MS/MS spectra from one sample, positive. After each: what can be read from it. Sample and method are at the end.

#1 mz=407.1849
VERY STRONG (>50%): m/z 149.0236 [C8H5O3+]
STRONG (20-50%): m/z 147.0443 [C9H7O2+],167.0341 [C8H7O4+],205.0498 [C11H9O4+],269.0812 [C16H13O4+],325.1073 [C19H17O5+]
MEDIUM (5-20%): m/z 81.0707 [C6H9+],163.0392 [C9H7O3+],231.0655 [C13H11O4+],281.0810 [C17H13O4+],307.0967 [C19H15O4+],389.1755 [C25H25O4+],407.1855 [precursor]
WEAK (<5%): m/z 109.1016 [C8H13+],119.0496,179.0338,269.1165,287.1280
Which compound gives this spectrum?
The ion is C25H27O5+. Confidence 1.00. tR 2.6 min.

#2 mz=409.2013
VERY STRONG (>50%): m/z 149.0233 [C8H5O3+],269.0806
STRONG (20-50%): m/z 167.0338 [C8H7O4+],409.2007 [precursor]
MEDIUM (5-20%): m/z 391.1895
WEAK (<5%): m/z 109.1015,147.0441,281.0811
Which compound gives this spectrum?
C25H29O5+; most likely C25H28O5 as [M+H]+. No structure assigned. Confidence 0.95. tR 2.9 min.

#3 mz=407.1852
VERY STRONG (>50%): m/z 149.0232 [C8H5O3+]
STRONG (20-50%): m/z 167.0337 [C8H7O4+],269.0804
MEDIUM (5-20%): m/z 147.0439 [C9H7O2+],179.0336 [C9H7O4+],205.0493 [C11H9O4+],231.0648,299.0907,307.0958,325.1065,407.1846 [precursor]
WEAK (<5%): m/z 81.0706,177.0541,187.0386,189.0546 [C11H9O3+],269.1154,287.1270,389.1745
Best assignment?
The ion is C25H27O5+. Another ion of the same compound would help confirm this. Confidence 0.96. tR 2.3 min.

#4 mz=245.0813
VERY STRONG (>50%): m/z 149.0237 [C8H5O3+],227.0706 [C14H11O3+]
STRONG (20-50%): m/z 128.0624 [C10H8+•],151.0394 [C8H7O3+],167.0342 [C8H7O4+],217.0871 [C13H13O3+],245.0809 [precursor]
MEDIUM (5-20%): m/z 84.9605,97.0653 [C6H9O+],137.0236 [C7H5O3+],143.0860 [C11H11+],153.0701 [C12H9+],162.9739,175.0395 [C10H7O3+],180.9849,189.0548 [C11H9O3+],199.0754 [C13H11O2+]
WEAK (<5%): m/z 165.0186 [C8H5O4+]
Annotation?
The ion is C14H13O4+. Confidence 0.99. tR 2.7 min.

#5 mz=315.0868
VERY STRONG (>50%): m/z 149.0237 [C8H5O3+]
STRONG (20-50%): m/z 167.0343 [C8H7O4+],269.0814 [C16H13O4+],297.0763 [C17H13O5+]
MEDIUM (5-20%): m/z 315.0878 [precursor]
WEAK (<5%): m/z 177.0185
Identity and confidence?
The ion is C17H15O6+. Confidence 1.00. tR 2.4 min.

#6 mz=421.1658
VERY STRONG (>50%): m/z 147.0445 [C9H7O2+],243.0658 [C14H11O4+]
STRONG (20-50%): m/z 119.0496 [C8H7O+],149.0239 [C8H5O3+],161.0239 [C9H5O3+],201.0549 [C12H9O3+],215.0708 [C13H11O3+],225.0552 [C14H9O3+],269.0807,345.1125 [C22H17O4+],421.1657 [precursor]
MEDIUM (5-20%): m/z 167.0341 [C8H7O4+],187.0397 [C11H7O3+],213.0552 [C13H9O3+],241.0870 [C15H13O3+],267.1017 [C17H15O3+],363.1236 [C22H19O5+],387.1601
Best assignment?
The ion is C25H25O6+. Confidence 0.96. tR 2.8 min.

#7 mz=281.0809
VERY STRONG (>50%): m/z 147.0442 [C9H7O2+],161.0235 [C9H5O3+],281.0810 [precursor]
STRONG (20-50%): m/z 119.0495 [C8H7O+],263.0705 [C17H11O3+]
MEDIUM (5-20%): m/z 133.0285 [C8H5O2+],179.0340 [C9H7O4+]
WEAK (<5%): m/z 91.0549,105.0340,135.0440,179.0859,187.0388,207.0806,235.0756,266.0573
Best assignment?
The ion is C17H13O4+. Confidence 1.00. tR 2.2 min.

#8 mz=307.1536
VERY STRONG (>50%): m/z 149.0234 [C8H5O3+],167.0338 [C8H7O4+],271.1328 [C17H19O3+]
STRONG (20-50%): m/z 289.1435 [C17H21O4+],307.1534 [precursor]
MEDIUM (5-20%): m/z 123.1170 [C9H15+]
WEAK (<5%): m/z 94.8844,109.1011,121.1015,185.9478,186.2197
Identity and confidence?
C17H23O5+; most likely C17H22O5 as [M+H]+. No structure assigned. Confidence 0.94. tR 2.0 min.
Candidates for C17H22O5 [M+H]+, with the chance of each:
- CC1CCC(O)C(C)(C)C12Cc1c(ccc(C(=O)O)c1O)O2 (in silico) 0.07
- CC1(O)CCC(C2(C)Cc3c(O)ccc(C=O)c3O2)CC1O 0.05
- none of these 0.88

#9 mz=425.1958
VERY STRONG (>50%): m/z 149.0237 [C8H5O3+],305.1389 [C17H21O5+],407.1861 [C25H27O5+]
STRONG (20-50%): m/z 137.0237 [C7H5O3+],147.0445 [C9H7O2+],167.0341 [C8H7O4+],269.0814 [C16H13O4+],287.1280 [C17H19O4+]
MEDIUM (5-20%): m/z 71.0501 [C4H7O+],109.1020 [C8H13+],163.0397 [C9H7O3+],215.0712 [C13H11O3+],217.0862 [C13H13O3+],227.0700,269.1176 [C17H17O3+],337.1430,389.1751 [C25H25O4+],425.1954 [precursor]
Annotation?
The ion is C25H29O6+. Confidence 1.00. tR 2.7 min.

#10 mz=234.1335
VERY STRONG (>50%): m/z 173.0809 [C8H13O4+],217.1071 [C10H17O5+]
STRONG (20-50%): m/z 111.0445 [C6H7O2+],155.0703 [C8H11O3+]
MEDIUM (5-20%): m/z 83.0499 [C5H7O+],89.0603 [C4H9O2+],101.0602 [C5H9O2+],129.0547 [C6H9O3+],199.0965 [C10H15O4+]
WEAK (<5%): m/z 55.0551,127.0757
Annotation?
The ion is C10H20NO5+. Confidence 1.00. tR 1.5 min.

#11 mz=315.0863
VERY STRONG (>50%): m/z 147.0441 [C9H7O2+],149.0235 [C8H5O3+],177.0183 [C9H5O4+],297.0757 [C17H13O5+]
STRONG (20-50%): m/z 167.0339 [C8H7O4+],195.0288 [C9H7O5+],269.0811 [C16H13O4+]
MEDIUM (5-20%): m/z 315.0878 [precursor]
WEAK (<5%): m/z 65.0394,119.0493 [C8H7O+],121.0286,131.0132,251.0703,273.9256,279.0669
Annotation?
The ion is C17H15O6+. Confidence 1.00. tR 2.1 min.

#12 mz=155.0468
VERY STRONG (>50%): m/z 98.9846 [H4O4P+]
MEDIUM (5-20%): m/z 72.9379,113.9640,127.0154 [C2H8O4P+],131.9743
WEAK (<5%): m/z 51.9409,90.9483
What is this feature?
Best structure, with high confidence: Diethyl hydrogen phosphate, CCOP(=O)(O)OCC (C4H11O4P, [M+H]+). Confidence 0.91. tR 1.9 min.
Candidates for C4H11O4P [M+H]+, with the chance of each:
- Diethyl hydrogen phosphate, CCOP(=O)(O)OCC 0.91
- none of these 0.09

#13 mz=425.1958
VERY STRONG (>50%): m/z 149.0235 [C8H5O3+]
STRONG (20-50%): m/z 167.0340 [C8H7O4+],269.0810 [C16H13O4+]
MEDIUM (5-20%): m/z 147.0441 [C9H7O2+],179.0340 [C9H7O4+],205.0497 [C11H9O4+],231.0653 [C13H11O4+],287.1279 [C17H19O4+],307.0966 [C19H15O4+],389.1749 [C25H25O4+],407.1854 [C25H27O5+],425.1962 [precursor]
WEAK (<5%): m/z 81.0706,177.0548,187.0388,227.0703,269.1164,325.1072 [C19H17O5+]
Which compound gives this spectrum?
C25H29O6+; most likely C25H28O6 as [M+H]+. No structure assigned. Confidence 0.91. tR 2.3 min.
Candidates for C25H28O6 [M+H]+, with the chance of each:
- C=C(C)C1CCC(C)(C(O)Cc2c(O)ccc(C(=O)C=Cc3ccc(O)cc3)c2O)O1 0.06
- C=C(C)C(O)CCC1(C)Oc2ccc3c(c2CC1O)OC(c1ccc(O)cc1)CC3=O (in silico) 0.04
- none of these 0.90

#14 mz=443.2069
VERY STRONG (>50%): m/z 149.0236 [C8H5O3+],407.1858 [C25H27O5+]
STRONG (20-50%): m/z 147.0442 [C9H7O2+],167.0341 [C8H7O4+],269.0815 [C16H13O4+],269.1173 [C17H17O3+],287.1274,389.1752 [C25H25O4+]
MEDIUM (5-20%): m/z 71.0501 [C4H7O+],107.0859 [C8H11+],163.0390 [C9H7O3+],215.0706 [C13H11O3+],217.0861 [C13H13O3+],227.0703 [C14H11O3+],257.0820 [C15H13O4+],305.1386 [C17H21O5+],425.1934
WEAK (<5%): m/z 137.0231 [C7H5O3+]
Best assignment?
The ion is C25H31O7+. Confidence 1.00. tR 2.8 min.

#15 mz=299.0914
VERY STRONG (>50%): m/z 179.0338 [C9H7O4+]
STRONG (20-50%): m/z 299.0912 [precursor]
MEDIUM (5-20%): m/z 137.0233 [C7H5O3+],147.0440 [C9H7O2+],281.0806
WEAK (<5%): m/z 105.0338,119.0491 [C8H7O+],123.0444 [C7H7O2+],133.0285,151.0391,155.0339 [C7H7O4+],161.0235,163.0388 [C9H7O3+],171.0435,189.0543
Identity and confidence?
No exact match. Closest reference: Liquiritigenin, O=C1CC(c2ccc(O)cc2)Oc2cc(O)ccc21 ([M+H]+ 257.0808), shifted by +42.0106 (+C2H2O). So [M+H]+ of C17H14O5. The formula is firmer than the structure. tR 2.7 min.

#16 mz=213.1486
VERY STRONG (>50%): m/z 97.0653 [C6H9O+],213.1483 [precursor]
STRONG (20-50%): m/z 71.0500 [C4H7O+],83.0861 [C6H11+],97.1018 [C7H13+],125.0966 [C8H13O+],195.1383 [C12H19O2+]
MEDIUM (5-20%): m/z 55.0551 [C4H7+],67.0550 [C5H7+],79.0549 [C6H7+],81.0706 [C6H9+],85.0655 [C5H9O+],93.0706 [C7H9+],107.0860 [C8H11+],109.1016 [C8H13+]
WEAK (<5%): m/z 69.0707 [C5H9+],95.0860 [C7H11+],189.1121
Annotation?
The ion is C12H21O3+. Confidence 1.00. tR 1.9 min.

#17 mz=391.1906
VERY STRONG (>50%): m/z 149.0236 [C8H5O3+]
STRONG (20-50%): m/z 167.0341 [C8H7O4+],269.0809 [C16H13O4+]
MEDIUM (5-20%): m/z 189.0548 [C11H9O3+],309.1126 [C19H17O4+],391.1912 [precursor]
WEAK (<5%): m/z 71.0865,220.9789,327.1232
Identity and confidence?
The ion is C25H27O4+. Confidence 1.00. tR 2.9 min.
Candidates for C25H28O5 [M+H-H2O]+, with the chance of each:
- C=C(C)C(O)CCC(C)=CCc1c(O)ccc(C(=O)C=Cc2ccc(O)cc2)c1O 0.11
- none of these 0.89

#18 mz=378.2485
VERY STRONG (>50%): m/z 67.0550 [C5H7+],79.0549 [C6H7+],81.0705 [C6H9+],93.0704 [C7H9+],107.0860 [C8H11+],109.1016 [C8H13+],137.0960 [C9H13O+],195.1381 [C12H19O2+],213.1481
STRONG (20-50%): m/z 69.0706 [C5H9+],83.0861 [C6H11+],91.0548 [C7H7+],95.0497 [C6H7O+],95.0859 [C7H11+],97.0652 [C6H9O+],119.0856 [C9H11+],149.1323 [C11H17+],173.1177 [C9H17O3+]
Best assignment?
C18H36NO7+; most likely C18H32O7 as [M+NH4]+. No structure assigned. Confidence 0.97. tR 2.0 min.

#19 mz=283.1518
VERY STRONG (>50%): m/z 123.0418 [C5H8NaO2+],251.1253 [C12H20NaO4+],283.1514 [precursor]
STRONG (20-50%): m/z 195.0991 [C9H16NaO3+]
MEDIUM (5-20%): m/z 80.0238,84.9602,125.0575 [C5H10NaO2+],165.0896 [C8H14NaO2+],167.0679 [C7H12NaO3+],233.1152
WEAK (<5%): m/z 59.0498,121.8592,126.0654,153.0890,196.1072,207.1013,225.1109,265.1424 [C13H22NaO4+]
Which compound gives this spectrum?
The ion is C13H24NaO5+. Confidence 0.95. tR 1.6 min.

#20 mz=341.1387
VERY STRONG (>50%): m/z 149.0235 [C8H5O3+],221.0810 [C12H13O4+]
STRONG (20-50%): m/z 167.0341 [C8H7O4+],203.0704 [C12H11O3+],269.0809 [C16H13O4+],323.1282 [C20H19O4+],341.1387 [precursor]
MEDIUM (5-20%): m/z 147.0444 [C9H7O2+]
WEAK (<5%): m/z 121.0650,137.0232 [C7H5O3+],147.0803,161.0233,281.0812 [C17H13O4+]
Annotation?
The ion is C20H21O5+. Confidence 1.00. tR 2.2 min.

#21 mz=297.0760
VERY STRONG (>50%): m/z 147.0444 [C9H7O2+],177.0186 [C9H5O4+],297.0763 [precursor]
STRONG (20-50%): m/z 119.0497 [C8H7O+],279.0658 [C17H11O4+]
MEDIUM (5-20%): m/z 149.0237 [C8H5O3+]
WEAK (<5%): m/z 91.0549,121.0290,151.0395,167.0344,175.0394,195.0294,195.0807,203.0347 [C11H7O4+],223.0758 [C15H11O2+],250.0633,251.0709 [C16H11O3+],282.0524
Which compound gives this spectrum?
The ion is C17H13O5+. Confidence 1.00. tR 2.7 min.

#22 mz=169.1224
VERY STRONG (>50%): m/z 109.1015 [C8H13+],111.0808 [C7H11O+],127.1118 [C8H15O+]
STRONG (20-50%): m/z 159.0062,169.1223 [precursor]
WEAK (<5%): m/z 55.8988,57.0708,67.0550 [C5H7+],81.0708,109.0652,123.0806,150.9510,151.0745
Best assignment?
The ion is C10H17O2+. Confidence 1.00. tR 1.6 min.

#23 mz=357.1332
VERY STRONG (>50%): m/z 281.0809 [C17H13O4+]
STRONG (20-50%): m/z 147.0442 [C9H7O2+],161.0234 [C9H5O3+]
MEDIUM (5-20%): m/z 59.0501 [C3H7O+],263.0704 [C17H11O3+]
WEAK (<5%): m/z 119.0495,133.0287,179.0334,187.0393
Annotation?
C20H21O6+; most likely C20H20O6 as [M+H]+. No structure assigned. Confidence 0.79. tR 2.4 min.
Candidates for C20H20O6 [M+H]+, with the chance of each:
- Brosimacutin G, CC(C)(O)C1Oc2ccc(C(=O)C=Cc3ccc(O)cc3)c(O)c2C1O 0.39
- none of these 0.61

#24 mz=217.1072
VERY STRONG (>50%): m/z 111.0445 [C6H7O2+],155.0703 [C8H11O3+],173.0810 [C8H13O4+],217.1071 [precursor]
STRONG (20-50%): m/z 83.0499 [C5H7O+],101.0603 [C5H9O2+]
MEDIUM (5-20%): m/z 55.0552 [C4H7+],89.0604 [C4H9O2+],127.0757 [C7H11O2+],129.0549 [C6H9O3+],199.0965 [C10H15O4+]
WEAK (<5%): m/z 67.0551,83.0862,85.0654,87.0447,89.0240,113.0603,157.0104
Which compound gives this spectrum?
The ion is C10H17O5+. Confidence 0.99. tR 1.5 min.

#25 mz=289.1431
VERY STRONG (>50%): m/z 149.0234 [C8H5O3+],167.0339 [C8H7O4+],271.1328 [C17H19O3+]
STRONG (20-50%): m/z 90.9773,123.1171 [C9H15+],289.1425 [precursor]
MEDIUM (5-20%): m/z 109.1016 [C8H13+],151.0387 [C8H7O3+],220.9351,229.0748,247.0853
WEAK (<5%): m/z 69.0707,81.0704,95.0859,121.1015,163.0391,211.0639,237.9082
Best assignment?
The ion is C17H21O4+. Confidence 0.99. tR 2.0 min.

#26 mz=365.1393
VERY STRONG (>50%): m/z 137.0236 [C7H5O3+],365.1389 [precursor]
MEDIUM (5-20%): m/z 163.0391 [C9H7O3+],237.0911 [C16H13O2+],269.0813 [C16H13O4+],347.1287 [C22H19O4+]
WEAK (<5%): m/z 81.0707,97.0654,147.0445,149.0238,155.0343,195.0804,199.0757,211.1121 [C15H15O+],219.0817,227.0706 [C14H11O3+],255.1014,319.1516
Which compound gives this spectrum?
Best ion formula, uncertain: C22H21O5+. Confidence 0.74. tR 2.9 min.

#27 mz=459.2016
VERY STRONG (>50%): m/z 147.0441 [C9H7O2+],149.0235 [C8H5O3+]
STRONG (20-50%): m/z 161.0232 [C9H5O3+],167.0341 [C8H7O4+],179.0341 [C9H7O4+],269.0810 [C16H13O4+],281.0808 [C17H13O4+],407.1853
MEDIUM (5-20%): m/z 71.0501 [C4H7O+],107.0860 [C8H11+],119.0496 [C8H7O+],125.0962 [C8H13O+],163.0392 [C9H7O3+],215.0703 [C13H11O3+],269.1164,287.1275,299.0914 [C17H15O5+],389.1744
Identity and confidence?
C25H31O8+; most likely C25H30O8 as [M+H]+. No structure assigned. Confidence 0.94. tR 2.8 min.

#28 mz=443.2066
VERY STRONG (>50%): m/z 147.0442 [C9H7O2+],149.0235 [C8H5O3+],305.1383 [C17H21O5+],407.1852 [C25H27O5+]
STRONG (20-50%): m/z 167.0339 [C8H7O4+],269.0810 [C16H13O4+],287.1273
MEDIUM (5-20%): m/z 189.0544 [C11H9O3+],201.0546 [C12H9O3+],269.1165,309.1122 [C19H17O4+],321.1124,389.1738,425.1962 [C25H29O6+],443.2057 [precursor]
WEAK (<5%): m/z 119.0494,217.0863 [C13H13O3+],227.0704 [C14H11O3+]
Identity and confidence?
C25H31O7+; most likely C25H30O7 as [M+H]+. No structure assigned. Confidence 0.99. tR 1.9 min.

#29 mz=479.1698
VERY STRONG (>50%): m/z 303.0638 [C17H12NaO4+],479.1691 [precursor]
STRONG (20-50%): m/z 181.0840 [C8H14NaO3+],363.0851 [C19H16NaO6+],447.1428 [C24H24NaO7+]
MEDIUM (5-20%): m/z 149.0580 [C7H10NaO2+],165.0893 [C8H14NaO2+],193.0844 [C9H14NaO3+],200.0090 [C9H5NaO4+•],244.0722 [C12H13NaO4+•],259.0591 [C12H12NaO5+],286.0838,319.0600 [C17H12NaO5+],320.0661 [C17H13NaO5+•],392.1233 [C21H21NaO6+•],429.1316,461.1593 [C25H26NaO7+]
WEAK (<5%): m/z 149.0239 [C8H5O3+]
Which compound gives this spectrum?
C25H28NaO8+; most likely C25H28O8 as [M+Na]+. No structure assigned. Confidence 0.94. tR 2.7 min.

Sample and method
Sample origin: Baliospermum solanifolium
Mass spectrometer: Q Exactive
Material: leaves
Extract: ethyl acetate (100%)
Method: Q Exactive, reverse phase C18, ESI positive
Study: sdiv ecometabolomics toydataset
